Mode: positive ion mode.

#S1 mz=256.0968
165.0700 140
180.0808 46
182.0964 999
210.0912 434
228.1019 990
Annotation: Ion C15H14NO3+, likely [M+H]+ of C15H13NO3; structure open. Estimated probability 0.80. RT 3.4 min.
Candidates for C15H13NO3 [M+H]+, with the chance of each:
  O=Cc1ccc2n1C(Cc1ccccc1)C(=O)OC2: 0.31
  not listed: 0.69
Peaks:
  m/z 165.0700 C13H9+
  m/z 180.0808 C13H10N+
  m/z 182.0964 C13H12N+
  m/z 210.0912 C14H12NO+
  m/z 228.1019 C14H14NO2+

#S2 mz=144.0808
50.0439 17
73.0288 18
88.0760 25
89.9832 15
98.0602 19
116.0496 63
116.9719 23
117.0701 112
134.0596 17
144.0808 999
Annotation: The ion is C10H10N+. Estimated probability 1.00. RT 2.5 min.
Peaks:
  m/z 116.0496 C8H6N+
  m/z 117.0701 C9H9+
  m/z 144.0808 C10H10N+ precursor

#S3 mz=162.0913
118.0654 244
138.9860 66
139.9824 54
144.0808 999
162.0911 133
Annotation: Ion C10H12NO+, likely [M+H]+ of C10H11NO; structure open. Class: Indoles and derivatives. Estimated probability 0.96. RT 2.5 min.
Peaks:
  m/z 118.0654 C8H8N+
  m/z 144.0808 C10H10N+
  m/z 162.0911 C10H12NO+ precursor

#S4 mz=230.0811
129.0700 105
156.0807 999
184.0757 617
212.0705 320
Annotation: Ion C13H12NO3+; neutral C13H11NO3, RDBE 9; structure open. RT 3.2 min.
Peaks:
  m/z 129.0700 C10H9+
  m/z 156.0807 C11H10N+
  m/z 184.0757 C12H10NO+
  m/z 212.0705 C13H10NO2+

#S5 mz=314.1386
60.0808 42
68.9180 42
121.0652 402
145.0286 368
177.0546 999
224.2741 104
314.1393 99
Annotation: The ion is C18H20NO4+. Class: Phenols. Estimated probability 1.00. RT 3.3 min.
Peaks:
  m/z 60.0808 C3H10N+
  m/z 121.0652 C8H9O+
  m/z 145.0286 C9H5O2+
  m/z 177.0546 C10H9O3+
  m/z 314.1393 C18H20NO4+ precursor

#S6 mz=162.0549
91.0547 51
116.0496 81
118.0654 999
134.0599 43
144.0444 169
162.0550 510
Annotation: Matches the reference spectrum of Indole-3-carboxylic acid. Formula C9H7NO2, ion [M+H]+, structure O=C(O)c1c[nH]c2ccccc12. Compound class: Organoheterocyclic compounds / Indoles and derivatives. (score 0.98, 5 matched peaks). RT 2.5 min.
Peaks:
  m/z 91.0547 C7H7+
  m/z 116.0496 C8H6N+
  m/z 118.0654 C8H8N+
  m/z 134.0599 C8H8NO+
  m/z 144.0444 C9H6NO+
  m/z 162.0550 C9H8NO2+ precursor

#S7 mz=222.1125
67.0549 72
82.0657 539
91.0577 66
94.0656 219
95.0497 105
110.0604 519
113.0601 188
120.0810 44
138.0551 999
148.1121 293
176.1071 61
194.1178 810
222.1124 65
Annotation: Ion C12H16NO3+, likely [M+H]+ of C12H15NO3; structure open. Estimated probability 0.80. RT 3.1 min.
Candidates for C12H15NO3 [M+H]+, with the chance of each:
  CCC(C)C1C(=O)OCc2ccc(C=O)n21: 0.31
  Cc1ccc(C=O)n1C1C(=O)OC(C)C1C (in silico): 0.03
  not listed: 0.66
Peaks:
  m/z 67.0549 C5H7+
  m/z 82.0657 C5H8N+
  m/z 94.0656 C6H8N+
  m/z 95.0497 C6H7O+
  m/z 110.0604 C6H8NO+
  m/z 113.0601 C6H9O2+
  m/z 120.0810 C8H10N+
  m/z 138.0551 C7H8NO2+
  m/z 148.1121 C10H14N+
  m/z 176.1071 C11H14NO+
  m/z 194.1178 C11H16NO2+
  m/z 222.1124 C12H16NO3+ precursor

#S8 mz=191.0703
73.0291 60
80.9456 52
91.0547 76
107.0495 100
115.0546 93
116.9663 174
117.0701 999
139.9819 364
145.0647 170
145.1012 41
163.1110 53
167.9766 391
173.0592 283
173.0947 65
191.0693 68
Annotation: The ion is C11H11O3+. Estimated probability 1.00. RT 3.1 min.
Peaks:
  m/z 73.0291 C3H5O2+
  m/z 91.0547 C7H7+
  m/z 107.0495 C7H7O+
  m/z 115.0546 C9H7+
  m/z 117.0701 C9H9+
  m/z 145.0647 C10H9O+
  m/z 173.0592 C11H9O2+
  m/z 191.0693 C11H11O3+ precursor

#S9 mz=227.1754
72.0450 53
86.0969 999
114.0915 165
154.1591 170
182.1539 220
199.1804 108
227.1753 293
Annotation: The ion is C12H23N2O2+. Estimated probability 1.00. RT 2.9 min.
Peaks:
  m/z 72.0450 C3H6NO+
  m/z 86.0969 C5H12N+
  m/z 114.0915 C6H12NO+
  m/z 154.1591 C10H20N+
  m/z 182.1539 C11H20NO+
  m/z 199.1804 C11H23N2O+
  m/z 227.1753 C12H23N2O2+ precursor

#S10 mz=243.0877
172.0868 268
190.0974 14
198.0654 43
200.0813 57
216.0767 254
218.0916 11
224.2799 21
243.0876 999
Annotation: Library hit: lumichrome; C12H10N4O2; [M+H]+; Cc1cc2nc3nc(O)nc(O)c3nc2cc1C. Class: Organoheterocyclic compounds > Pteridines and derivatives. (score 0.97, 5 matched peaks). RT 2.7 min.
Peaks:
  m/z 172.0868 C10H10N3+
  m/z 200.0813 C11H10N3O+
  m/z 216.0767 C11H10N3O2+
  m/z 243.0876 C12H11N4O2+ precursor

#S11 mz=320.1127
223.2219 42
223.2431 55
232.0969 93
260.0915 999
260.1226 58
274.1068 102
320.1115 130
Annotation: Ion C16H18NO6+, likely [M+H]+ of C16H17NO6; structure open. Estimated probability 0.97. RT 2.9 min.
Candidates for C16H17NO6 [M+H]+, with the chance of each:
  COC1=CC(=O)c2c(c(COC(C)=O)c3n2CCCC3O)C1=O: 0.10
  not listed: 0.90
Peaks:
  m/z 232.0969 C13H14NO3+
  m/z 260.0915 C14H14NO4+
  m/z 320.1115 C16H18NO6+ precursor

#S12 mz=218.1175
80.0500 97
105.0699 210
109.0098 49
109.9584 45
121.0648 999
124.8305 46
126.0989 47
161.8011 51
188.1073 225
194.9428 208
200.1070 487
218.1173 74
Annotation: Ion C13H16NO2+, likely [M+H]+ of C13H15NO2; structure open. Estimated probability 0.88. RT 2.9 min.
Candidates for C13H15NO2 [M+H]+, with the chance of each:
  OCc1cccn1CCc1ccc(O)cc1 (in silico): 0.14
  [4-[[3-(hydroxymethyl)pyrrol-1-yl]methyl]phenyl]methanol, OCc1ccc(Cn2ccc(CO)c2)cc1: 0.05
  not listed: 0.81
Peaks:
  m/z 80.0500 C5H6N+
  m/z 105.0699 C8H9+
  m/z 121.0648 C8H9O+
  m/z 188.1073 C12H14NO+
  m/z 200.1070 C13H14NO+
  m/z 218.1173 C13H16NO2+ precursor

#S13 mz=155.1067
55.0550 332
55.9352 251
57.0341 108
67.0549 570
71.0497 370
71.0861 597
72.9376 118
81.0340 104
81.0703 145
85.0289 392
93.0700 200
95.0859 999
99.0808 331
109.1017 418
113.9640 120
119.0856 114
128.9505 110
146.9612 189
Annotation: The ion is C9H15O2+. Estimated probability 1.00. RT 3.4 min.
Peaks:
  m/z 55.0550 C4H7+
  m/z 57.0341 C3H5O+
  m/z 67.0549 C5H7+
  m/z 71.0497 C4H7O+
  m/z 71.0861 C5H11+
  m/z 81.0340 C5H5O+
  m/z 81.0703 C6H9+
  m/z 85.0289 C4H5O2+
  m/z 93.0700 C7H9+
  m/z 95.0859 C7H11+
  m/z 99.0808 C6H11O+
  m/z 109.1017 C8H13+
  m/z 119.0856 C9H11+

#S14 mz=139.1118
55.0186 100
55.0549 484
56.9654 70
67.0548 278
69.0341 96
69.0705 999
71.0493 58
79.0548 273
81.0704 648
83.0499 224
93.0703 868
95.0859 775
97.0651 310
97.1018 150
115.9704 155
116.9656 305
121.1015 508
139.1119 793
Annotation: The ion is C9H15O+. Estimated probability 1.00. RT 2.8 min.
Peaks:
  m/z 55.0186 C3H3O+
  m/z 55.0549 C4H7+
  m/z 67.0548 C5H7+
  m/z 69.0341 C4H5O+
  m/z 69.0705 C5H9+
  m/z 71.0493 C4H7O+
  m/z 79.0548 C6H7+
  m/z 81.0704 C6H9+
  m/z 83.0499 C5H7O+
  m/z 93.0703 C7H9+
  m/z 95.0859 C7H11+
  m/z 97.0651 C6H9O+
  m/z 97.1018 C7H13+
  m/z 121.1015 C9H13+
  m/z 139.1119 C9H15O+ precursor

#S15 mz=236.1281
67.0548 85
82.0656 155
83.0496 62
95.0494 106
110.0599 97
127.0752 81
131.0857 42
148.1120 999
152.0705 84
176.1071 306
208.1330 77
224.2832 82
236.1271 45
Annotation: Ion C13H18NO3+, likely [M+H]+ of C13H17NO3; structure open. Class: Carboxylic acids and derivatives. Estimated probability 0.85. RT 3.6 min.
Peaks:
  m/z 67.0548 C5H7+
  m/z 82.0656 C5H8N+
  m/z 83.0496 C5H7O+
  m/z 95.0494 C6H7O+
  m/z 110.0599 C6H8NO+
  m/z 127.0752 C7H11O2+
  m/z 131.0857 C10H11+
  m/z 148.1120 C10H14N+
  m/z 152.0705 C8H10NO2+
  m/z 176.1071 C11H14NO+
  m/z 208.1330 C12H18NO2+
  m/z 236.1271 C13H18NO3+ precursor

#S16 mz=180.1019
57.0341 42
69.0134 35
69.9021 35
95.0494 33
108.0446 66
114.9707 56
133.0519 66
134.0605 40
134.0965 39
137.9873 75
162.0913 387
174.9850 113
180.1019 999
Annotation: Ion C10H14NO2+, likely [M+H]+ of C10H13NO2; structure open. Estimated probability 0.91. RT 2.6 min.
Peaks:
  m/z 57.0341 C3H5O+
  m/z 95.0494 C6H7O+
  m/z 108.0446 C6H6NO+
  m/z 133.0519 C8H7NO+•
  m/z 134.0605 C8H8NO+
  m/z 134.0965 C9H12N+
  m/z 162.0913 C10H12NO+
  m/z 180.1019 C10H14NO2+ precursor

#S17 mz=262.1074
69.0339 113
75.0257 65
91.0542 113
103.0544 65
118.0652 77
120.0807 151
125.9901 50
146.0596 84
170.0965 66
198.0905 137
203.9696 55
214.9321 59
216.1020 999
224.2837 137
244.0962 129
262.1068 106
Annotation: The ion is C14H16NO4+. Class: Carboxylic acids and derivatives. Estimated probability 1.00. RT 3.5 min.
Candidates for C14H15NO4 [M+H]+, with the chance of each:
  CC1CC(=O)N(C(Cc2ccccc2)C(=O)O)C1=O: 0.23
  not listed: 0.77
Peaks:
  m/z 69.0339 C4H5O+
  m/z 91.0542 C7H7+
  m/z 103.0544 C8H7+
  m/z 118.0652 C8H8N+
  m/z 120.0807 C8H10N+
  m/z 146.0596 C9H8NO+
  m/z 170.0965 C12H12N+
  m/z 216.1020 C13H14NO2+
  m/z 262.1068 C14H16NO4+ precursor

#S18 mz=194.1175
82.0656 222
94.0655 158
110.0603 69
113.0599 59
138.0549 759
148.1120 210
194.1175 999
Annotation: The ion is C11H16NO2+. Possibly formed in the source. Estimated probability 1.00. RT 3.1 min.
Peaks:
  m/z 82.0656 C5H8N+
  m/z 94.0655 C6H8N+
  m/z 110.0603 C6H8NO+
  m/z 113.0599 C6H9O2+
  m/z 138.0549 C7H8NO2+
  m/z 148.1120 C10H14N+
  m/z 194.1175 C11H16NO2+ precursor

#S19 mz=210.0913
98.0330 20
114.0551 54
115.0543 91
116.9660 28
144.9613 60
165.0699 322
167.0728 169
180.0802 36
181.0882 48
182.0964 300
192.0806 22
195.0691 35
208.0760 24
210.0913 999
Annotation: The ion is C14H12NO+. Estimated probability 1.00. RT 3.3 min.
Peaks:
  m/z 115.0543 C9H7+
  m/z 165.0699 C13H9+
  m/z 167.0728 C12H9N+•
  m/z 180.0802 C13H10N+
  m/z 181.0882 C13H11N+•
  m/z 182.0964 C13H12N+
  m/z 192.0806 C14H10N+
  m/z 195.0691 C13H9NO+•
  m/z 210.0913 C14H12NO+ precursor

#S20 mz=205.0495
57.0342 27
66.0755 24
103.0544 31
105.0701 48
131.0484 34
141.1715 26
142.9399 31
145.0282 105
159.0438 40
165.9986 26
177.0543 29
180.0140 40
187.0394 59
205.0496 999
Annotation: The ion is C11H9O4+. Estimated probability 1.00. RT 2.9 min.
Candidates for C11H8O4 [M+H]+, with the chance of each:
  8-Acetyl-7-hydroxycoumarin, CC(=O)c1c(O)ccc2ccc(=O)oc12: 0.04
  Droserone, CC1=C(O)c2cccc(O)c2C(=O)C1=O: 0.04
  2,5-dihydroxy-7-methylnaphthalene-1,4-dione, Cc1cc(O)c2c(c1)C(=O)C(O)=CC2=O: 0.03
  not listed: 0.89
Peaks:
  m/z 57.0342 C3H5O+
  m/z 103.0544 C8H7+
  m/z 105.0701 C8H9+
  m/z 145.0282 C9H5O2+
  m/z 159.0438 C10H7O2+
  m/z 177.0543 C10H9O3+
  m/z 187.0394 C11H7O3+
  m/z 205.0496 C11H9O4+ precursor

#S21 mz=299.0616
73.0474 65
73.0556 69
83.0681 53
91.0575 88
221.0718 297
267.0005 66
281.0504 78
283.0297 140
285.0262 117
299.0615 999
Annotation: No confident match or formula. RT 2.6 min.

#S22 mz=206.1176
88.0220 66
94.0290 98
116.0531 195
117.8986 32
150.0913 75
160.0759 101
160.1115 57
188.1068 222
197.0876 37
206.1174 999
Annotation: The ion is C12H16NO2+. Estimated probability 0.99. RT 2.5 min.
Peaks:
  m/z 94.0290 C5H4NO+
  m/z 150.0913 C9H12NO+
  m/z 160.0759 C10H10NO+
  m/z 160.1115 C11H14N+
  m/z 188.1068 C12H14NO+
  m/z 206.1174 C12H16NO2+ precursor

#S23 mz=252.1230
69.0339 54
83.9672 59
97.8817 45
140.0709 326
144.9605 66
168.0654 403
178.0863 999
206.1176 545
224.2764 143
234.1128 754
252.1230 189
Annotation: The ion is C13H18NO4+. Estimated probability 1.00. RT 2.8 min.
Peaks:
  m/z 69.0339 C4H5O+
  m/z 140.0709 C7H10NO2+
  m/z 168.0654 C8H10NO3+
  m/z 178.0863 C10H12NO2+
  m/z 206.1176 C12H16NO2+
  m/z 234.1128 C13H16NO3+
  m/z 252.1230 C13H18NO4+ precursor

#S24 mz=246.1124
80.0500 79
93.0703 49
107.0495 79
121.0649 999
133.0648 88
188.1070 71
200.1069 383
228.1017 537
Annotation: The ion is C14H16NO3+. Estimated probability 1.00. RT 2.9 min.
Peaks:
  m/z 80.0500 C5H6N+
  m/z 93.0703 C7H9+
  m/z 107.0495 C7H7O+
  m/z 121.0649 C8H9O+
  m/z 133.0648 C9H9O+
  m/z 188.1070 C12H14NO+
  m/z 200.1069 C13H14NO+
  m/z 228.1017 C14H14NO2+

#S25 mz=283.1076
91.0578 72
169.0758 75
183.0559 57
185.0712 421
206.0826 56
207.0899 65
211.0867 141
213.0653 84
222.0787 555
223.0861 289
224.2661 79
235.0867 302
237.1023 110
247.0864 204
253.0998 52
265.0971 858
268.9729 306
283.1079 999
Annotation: Ion C16H15N2O3+, likely [M+H]+ of C16H14N2O3; structure open. Estimated probability 0.88. RT 3.5 min.
Candidates, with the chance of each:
  O=C(CO)CCC(=O)c1nccc2c1[nH]c1ccccc12 as [M+H]+ (in silico): 0.13
  3,4,5-trihydroxy-1-(9H-pyrido[3,4-b]indol-1-yl)pentan-1-one, O=C(CC(O)C(O)CO)c1nccc2c1[nH]c1ccccc12 as [M+H-H2O]+: 0.07
  OCC(O)C1C=C(O)c2nccc3c4ccccc4n1c23 as [M+H]+ (in silico): 0.03
  not listed: 0.77
Peaks:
  m/z 169.0758 C11H9N2+
  m/z 183.0559 C11H7N2O+
  m/z 185.0712 C11H9N2O+
  m/z 211.0867 C13H11N2O+
  m/z 222.0787 C14H10N2O+•
  m/z 223.0861 C14H11N2O+
  m/z 235.0867 C15H11N2O+
  m/z 237.1023 C15H13N2O+
  m/z 247.0864 C16H11N2O+
  m/z 265.0971 C16H13N2O2+
  m/z 283.1079 C16H15N2O3+ precursor

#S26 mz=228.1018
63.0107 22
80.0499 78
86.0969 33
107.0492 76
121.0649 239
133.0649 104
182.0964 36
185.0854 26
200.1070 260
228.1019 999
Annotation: The ion is C14H14NO2+. Estimated probability 0.99. RT 2.8 min.
Peaks:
  m/z 80.0499 C5H6N+
  m/z 107.0492 C7H7O+
  m/z 121.0649 C8H9O+
  m/z 133.0649 C9H9O+
  m/z 182.0964 C13H12N+
  m/z 200.1070 C13H14NO+
  m/z 228.1019 C14H14NO2+ precursor

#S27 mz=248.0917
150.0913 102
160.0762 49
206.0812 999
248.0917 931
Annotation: Best ion formula, uncertain: C13H14NO4+. Estimated probability 0.51. RT 2.5 min.
Peaks:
  m/z 150.0913 C9H12NO+
  m/z 160.0762 C10H10NO+
  m/z 206.0812 C11H12NO3+
  m/z 248.0917 C13H14NO4+ precursor

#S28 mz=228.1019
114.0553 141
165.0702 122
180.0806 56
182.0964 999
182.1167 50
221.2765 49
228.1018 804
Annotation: The ion is C14H14NO2+. Estimated probability 1.00. RT 3.3 min.
Peaks:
  m/z 114.0553 C5H8NO2+
  m/z 165.0702 C13H9+
  m/z 180.0806 C13H10N+
  m/z 182.0964 C13H12N+
  m/z 228.1018 C14H14NO2+ precursor

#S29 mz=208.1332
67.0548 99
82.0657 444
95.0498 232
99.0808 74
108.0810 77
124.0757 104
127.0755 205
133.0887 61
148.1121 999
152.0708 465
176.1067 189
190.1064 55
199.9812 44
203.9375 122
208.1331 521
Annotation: The ion is C12H18NO2+. Estimated probability 0.99. RT 3.6 min.
Peaks:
  m/z 67.0548 C5H7+
  m/z 82.0657 C5H8N+
  m/z 95.0498 C6H7O+
  m/z 99.0808 C6H11O+
  m/z 108.0810 C7H10N+
  m/z 124.0757 C7H10NO+
  m/z 127.0755 C7H11O2+
  m/z 148.1121 C10H14N+
  m/z 152.0708 C8H10NO2+
  m/z 176.1067 C11H14NO+
  m/z 208.1331 C12H18NO2+ precursor

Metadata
Listed for the study as a whole: Botrytis cinerea, Bacillus subtilis
MS platform: Q Exactive HF
Method: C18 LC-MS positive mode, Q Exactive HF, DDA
Dataset: Botrytis-Bacillus - Interaction
Keywords: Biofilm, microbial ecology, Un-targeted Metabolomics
